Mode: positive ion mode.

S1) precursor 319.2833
[89.0602]=34 [107.0695]=6 [C4H11O3+] [113.1287]=4 [133.0845]=35 [151.0959]=100 [C6H15O4+ (loss of C12H24)] [152.0997]=8 [169.1943]=4 [319.2835]=46 [C18H39O4+ precursor]
Call: C18H38O4, [M+H]+: Triethylene Glycol Monododecyl Ether or an isomer (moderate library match). CCCCCCCCCCCCOCCOCCOCCO Chain, branch and double-bond positions are not determined. Retention 6.1 min.

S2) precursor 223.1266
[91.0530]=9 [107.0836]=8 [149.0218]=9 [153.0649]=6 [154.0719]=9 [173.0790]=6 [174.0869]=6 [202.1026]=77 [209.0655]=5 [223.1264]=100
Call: Unassigned. Retention 5.2 min.

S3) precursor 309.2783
[83.0884]=16 [95.0865]=28 [C7H11+] [109.1007]=33 [C8H13+] [121.1005]=21 [C9H13+ (loss of C11H24O2)] [123.1147]=16 [149.1294]=17 [175.1474]=22 [245.2272]=82 [C18H29+ (loss of C2H8O2)] [263.2365]=100 [C18H31O+ (loss of C2H6O)] [309.2770]=29 [C20H37O2+ precursor]
Call: Ion C20H37O2+, likely [M+H]+ of C20H36O2; structure open. Likely class: Fatty Acyls. Retention 7.6 min.

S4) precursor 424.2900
[99.0805]=19 [C6H11O+] [117.0537]=10 [C5H9O3+] [157.1219]=100 [C9H17O2+] [175.1333]=9 [C9H19O3+] [215.1638]=33 [C12H23O3+] [251.1486]=16 [C11H23O6+ (loss of C9H19NO2)] [273.2057]=9 [C15H29O4+ (loss of C5H13NO4)] [407.2647]=60 [C20H39O8+ (loss of NH3)] [408.2688]=16 [424.2874]=53 [C20H42NO8+ precursor]
Call: Ion C20H42NO8+, likely [M+NH4]+ of C20H38O8; structure open. Retention 4.9 min.

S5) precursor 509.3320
[99.0806]=36 [C6H11O+] [101.0959]=11 [C6H13O+] [103.0391]=11 [C4H7O3+] [115.0757]=9 [C6H11O2+] [117.0911]=9 [C6H13O2+] [157.1212]=100 [C9H17O2+] [158.1254]=10 [215.1642]=25 [C12H23O3+] [295.1754]=7 [C13H27O7+] [509.3303]=6 [C25H49O10+ precursor]
Call: Ion C25H49O10+, likely [M+H]+ of C25H48O10; structure open. Retention 5.2 min.

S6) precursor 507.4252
[89.0590]=20 [117.0915]=6 [C6H13O2+] [133.0864]=40 [177.1116]=25 [221.1357]=9 [283.1744]=53 [C12H27O7+] [313.3113]=14 [C20H41O2+ (loss of C8H18O5)] [314.3113]=8 [357.3361]=11 [C22H45O3+ (loss of C6H14O4)] [507.4263]=100 [C28H59O7+ precursor]
Call: Ion C28H59O7+, likely [M+H]+ of C28H58O7; structure open. Likely class: Organooxygen compounds. Retention 8.3 min.
Ranked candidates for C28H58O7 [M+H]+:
0.38 CCCCCCCCCCCCCCCCOCCOCCOCCOCCOCCOCCO
0.62 other

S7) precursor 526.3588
[99.0804]=14 [C6H11O+] [103.0385]=4 [C4H7O3+] [115.0753]=4 [C6H11O2+] [157.1212]=50 [C9H17O2+] [158.1252]=6 [215.1633]=25 [C12H23O3+] [233.1749]=5 [C12H25O4+] [273.2067]=8 [C15H29O4+] [509.3304]=10 [C25H49O10+ (loss of NH3)] [526.3591]=100 [C25H52NO10+ precursor]
Call: Ion C25H52NO10+, likely [M+NH4]+ of C25H48O10; structure open. Retention 5.3 min.

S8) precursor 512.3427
[99.0800]=13 [C6H11O+] [103.0381]=5 [C4H7O3+] [157.1215]=48 [C9H17O2+] [158.1256]=7 [175.1309]=5 [215.1640]=19 [C12H23O3+] [273.2062]=5 [C15H29O4+] [281.1559]=6 [495.3172]=10 [C24H47O10+ (loss of NH3)] [512.3431]=100 [C24H50NO10+ precursor]
Call: Ion C24H50NO10+, likely [M+NH4]+ of C24H46O10; structure open. Retention 4.9 min.

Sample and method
Species named by the depositors: Homo sapiens
Acquired on: maXis
Preparation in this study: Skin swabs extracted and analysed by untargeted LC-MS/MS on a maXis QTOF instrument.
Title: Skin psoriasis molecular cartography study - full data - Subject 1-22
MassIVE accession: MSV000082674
